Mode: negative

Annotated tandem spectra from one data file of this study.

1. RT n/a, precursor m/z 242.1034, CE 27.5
strong (>30%): 88.040 [C3H6NO2-] 132.030 [C4H6NO4-] 242.103 [C11H16NO5- (precursor)]
medium (5-30%): 71.014 [C3H3O2-] 114.020 [C4H4NO3-] 115.004 [C4H3O4-] 127.076 [C7H11O2-] 214.063
weak (<5%): 198.114 225.092
Annotation?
Ion C11H16NO5-, likely [M-H]- of C11H17NO5; structure open. Likely class: Carboxylic acids and derivatives. Confidence 0.98.
Chance of each structure for C11H17NO5 [M-H]-: CCCC=CCC(=O)NC(CC(=O)O)C(=O)O (in silico), p=15%; something else, p=85%

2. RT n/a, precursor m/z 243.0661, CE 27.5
strong (>30%): 69.035 [C4H5O-] 108.022 [C6H4O2-•] 109.030 [C6H5O2-] 125.024 [C6H5O3-] 135.009 137.024 [C7H5O3-] 152.011 [C7H4O4-•] 197.061 [C13H9O2-] 243.066 [C14H11O4- (precursor)]
medium (5-30%): 121.030 [C7H5O2-]
What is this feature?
The ion is C14H11O4-. Likely class: Benzene and substituted derivatives. Confidence 1.00.

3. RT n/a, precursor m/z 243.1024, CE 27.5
strong (>30%): 214.063 [C13H10O3-•] 243.102 [C15H15O3- (precursor)]
medium (5-30%): 145.029 [C9H5O2-] 185.061 [C12H9O2-] 186.068 [C12H10O2-•] 187.076 [C12H11O2-] 199.076 [C13H11O2-] 200.084 [C13H12O2-•] 213.056 [C13H9O3-] 225.092 [C15H13O2-]
Best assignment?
Ion C15H15O3-, likely [M-H]- of C15H16O3; structure open. Confidence 1.00.

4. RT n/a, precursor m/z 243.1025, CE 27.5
strong (>30%): 214.063 [C13H10O3-•] 243.102 [C15H15O3- (precursor)]
medium (5-30%): 145.030 [C9H5O2-] 185.061 [C12H9O2-] 186.068 [C12H10O2-•] 187.076 [C12H11O2-] 199.076 [C13H11O2-] 204.079 [C12H12O3-•] 213.056 [C13H9O3-] 225.092 [C15H13O2-]
Which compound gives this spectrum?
Ion C15H15O3-, likely [M-H]- of C15H16O3; structure open. Confidence 1.00.

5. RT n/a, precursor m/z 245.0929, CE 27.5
strong (>30%): 74.025 [C2H4NO2- glycinate] 116.051 [C8H6N- from *c1c[nH]c2ccccc12] 203.083 [C11H11N2O2-] 245.092 [C13H13N2O3- (precursor)]
medium (5-30%): 58.030 [C2H4NO-] 70.030 [C3H4NO-] 98.025 [C4H4NO2-] 116.035 [C4H6NO3- from *C(NC(C)=O)C(=O)O] 142.066 [C10H8N-] 159.093 [C10H11N2-]
Best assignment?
[M-H]-, C13H14N2O3, CC(=O)NC(Cc1c[nH]c2ccccc12)C(=O)O, N-Acetyltryptophan [level 2]. Class: Organic acids and derivatives > Carboxylic acids and derivatives.

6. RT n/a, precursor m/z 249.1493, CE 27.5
strong (>30%): 231.139 [C15H19O2-] 249.149 [C15H21O3- (precursor)]
medium (5-30%): 59.014 [C2H3O2-] 69.035 [C4H5O-] 117.035 [C8H5O-] 161.025 204.042 205.123 [C13H17O2-] 205.159 221.155 [C14H21O2-]
Identity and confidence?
The ion is C15H21O3-. Likely class: Fatty Acyls. Confidence 1.00.

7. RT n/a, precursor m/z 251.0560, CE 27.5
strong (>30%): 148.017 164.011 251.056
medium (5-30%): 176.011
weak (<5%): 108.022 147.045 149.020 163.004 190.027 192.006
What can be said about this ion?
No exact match. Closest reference: 4,8-dihydroxy-6-methoxy-3-methyl-3,4-dihydroisochromen-1-one, COc1cc(O)c2c(c1)C(O)C(C)OC2=O ([M-H]- 223.0612), shifted by +27.9949 (+CO). (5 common, 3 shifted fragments) That gives C12H12O6 ([M-H]-). The formula is firmer than the structure.

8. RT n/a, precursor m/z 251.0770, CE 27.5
strong (>30%): 59.014 [C2H3O2-] 129.019 [C5H5O4-] 251.077 [C9H15O8- (precursor)]
medium (5-30%): 71.014 [C3H3O2-] 83.014 [C4H3O2-] 85.030 [C4H5O2-] 87.009 [C3H3O3-] 97.029 [C5H5O2-] 99.009 [C4H3O3-] 191.056 [C7H11O6-]
Best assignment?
Ion C9H15O8-, likely [M-H]- of C9H16O8; structure open. Confidence 1.00.

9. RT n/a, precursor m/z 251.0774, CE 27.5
strong (>30%): 59.014 [C2H3O2-] 129.019 [C5H5O4-] 251.077 [C9H15O8- (precursor)]
medium (5-30%): 71.014 [C3H3O2-] 75.009 [C2H3O3-] 85.030 [C4H5O2-] 87.009 [C3H3O3-] 97.030 [C5H5O2-] 99.009 [C4H3O3-] 191.056
Identity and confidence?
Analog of Glucoheptonic acid (O=C(O)C(O)C(O)C(O)C(O)C(O)CO); mass difference +26.0157, +C2H2. 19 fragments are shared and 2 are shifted. Likely C9H16O8, observed as [M-H]-. The formula is firmer than the structure.

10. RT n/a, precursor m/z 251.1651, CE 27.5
strong (>30%): 251.165 [C15H23O3- (precursor)]
medium (5-30%): 59.014 [C2H3O2-] 99.081 [C6H11O-] 125.097 [C8H13O-] 189.020 207.175 [C14H23O-] 223.170 [C14H23O2-] 233.154 [C15H21O2-]
weak (<5%): 93.035 [C6H5O-] 129.019
Which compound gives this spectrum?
The ion is C15H23O3-. Confidence 1.00.

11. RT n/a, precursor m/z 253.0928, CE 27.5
strong (>30%): 59.014 [C2H3O2-]
medium (5-30%): 193.072 [C7H13O6-]
weak (<5%): 101.025 161.046 [C6H9O5-]
Identity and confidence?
The ion is C9H17O8-. Likely class: Organooxygen compounds. Confidence 1.00.

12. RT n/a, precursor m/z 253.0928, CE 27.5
strong (>30%): 59.014 [C2H3O2-]
medium (5-30%): 193.071 [C7H13O6-]
weak (<5%): 71.014 161.046
What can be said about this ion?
The ion is C9H17O8-. Likely class: Organooxygen compounds. Confidence 1.00.

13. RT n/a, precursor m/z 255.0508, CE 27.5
strong (>30%): 123.045 [C7H7O2-] 255.051 [C11H11O7- (precursor)]
medium (5-30%): 87.009 [C3H3O3-] 149.061 [C9H9O2-] 150.032 165.056 [C9H9O3-] 193.050 [C10H9O4-] 195.030 [C9H7O5-]
weak (<5%): 122.037 237.040
Best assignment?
The ion is C11H11O7-. Likely class: Phenylpropanoic acids. Confidence 1.00.

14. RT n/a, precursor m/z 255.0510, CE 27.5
strong (>30%): 123.045 [C7H7O2-] 255.051 [C11H11O7- (precursor)]
medium (5-30%): 87.009 [C3H3O3-] 149.061 [C9H9O2-] 165.056 [C9H9O3-] 193.050 [C10H9O4-] 195.030 [C9H7O5-]
weak (<5%): 122.037 124.048 150.032
Annotation?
The ion is C11H11O7-. Likely class: Phenylpropanoic acids. Confidence 1.00.

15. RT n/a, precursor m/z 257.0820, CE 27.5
strong (>30%): 257.082 [C15H13O4- (precursor)]
medium (5-30%): 173.061 [C11H9O2-] 187.076 [C12H11O2-] 199.040 [C12H7O3-] 200.048 [C12H8O3-•] 201.056 [C12H9O3-] 201.092 [C13H13O2-] 214.063 [C13H10O3-•] 228.043 [C13H8O4-•] 229.087 [C14H13O3-]
What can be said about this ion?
The ion is C15H13O4-. Confidence 1.00.

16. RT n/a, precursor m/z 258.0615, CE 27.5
strong (>30%): 152.072 [C8H10NO2-]
medium (5-30%): 78.959 82.030 [C4H4NO-] 94.030 [C5H4NO-] 96.045 [C5H6NO-] 96.970 196.061 [C9H10NO4-] 240.051 [C10H10NO6-] 258.063 [C10H12NO7- (precursor)]
weak (<5%): 178.051 [C9H8NO3-]
Annotation?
Ion C10H12NO7-, likely [M-H]- of C10H13NO7; structure open. Confidence 0.96.

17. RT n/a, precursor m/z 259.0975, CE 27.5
strong (>30%): 216.079 [C13H12O3-•] 217.087 [C13H13O3-] 259.097 [C15H15O4- (precursor)]
medium (5-30%): 173.061 [C11H9O2-] 187.076 [C12H11O2-] 189.092 [C12H13O2-] 201.056 [C12H9O3-] 215.071 [C13H11O3-] 218.090 230.058 [C13H10O4-•]
Best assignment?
The ion is C15H15O4-. Confidence 1.00.

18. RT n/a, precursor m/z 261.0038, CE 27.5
strong (>30%): 93.035 189.019
medium (5-30%): 117.035 161.024 [C9H5O3-] 261.004 [C12H5O7- (precursor)]
weak (<5%): 147.009 173.025 190.023 211.135 217.050
Which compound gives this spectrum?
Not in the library, but it fragments like Purpurogallin-4-carboxylic acid (O=C(O)c1cc(=O)c(O)c2c(O)c(O)c(O)cc2c1) offset by -2.0157 = -H2. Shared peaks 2, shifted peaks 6. Likely C12H6O7, observed as [M-H]-. The link is tentative.

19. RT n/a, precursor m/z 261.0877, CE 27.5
strong (>30%): 74.025 [C2H4NO2-] 116.035 [C4H6NO3-] 132.045 [C8H6NO-] 261.088 [C13H13N2O4- (precursor)]
medium (5-30%): 59.014 [C2H3O2-] 70.030 [C3H4NO-] 98.025 [C4H4NO2-] 144.046 [C9H6NO-] 201.067 [C11H9N2O2-] 217.086
Which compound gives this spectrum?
The ion is C13H13N2O4-. Confidence 1.00.

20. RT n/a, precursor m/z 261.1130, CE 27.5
strong (>30%): 188.048 [C11H8O3-•] 217.087 [C13H13O3-] 261.113 [C15H17O4- (precursor)]
medium (5-30%): 174.068 [C11H10O2-•] 175.076 [C11H11O2-] 189.056 [C11H9O3-] 203.071 [C12H11O3-] 204.079 [C12H12O3-•] 214.063 [C13H10O3-•] 243.102 [C15H15O3-]
Annotation?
Ion C15H17O4-, likely [M-H]- of C15H18O4; structure open. Confidence 1.00.
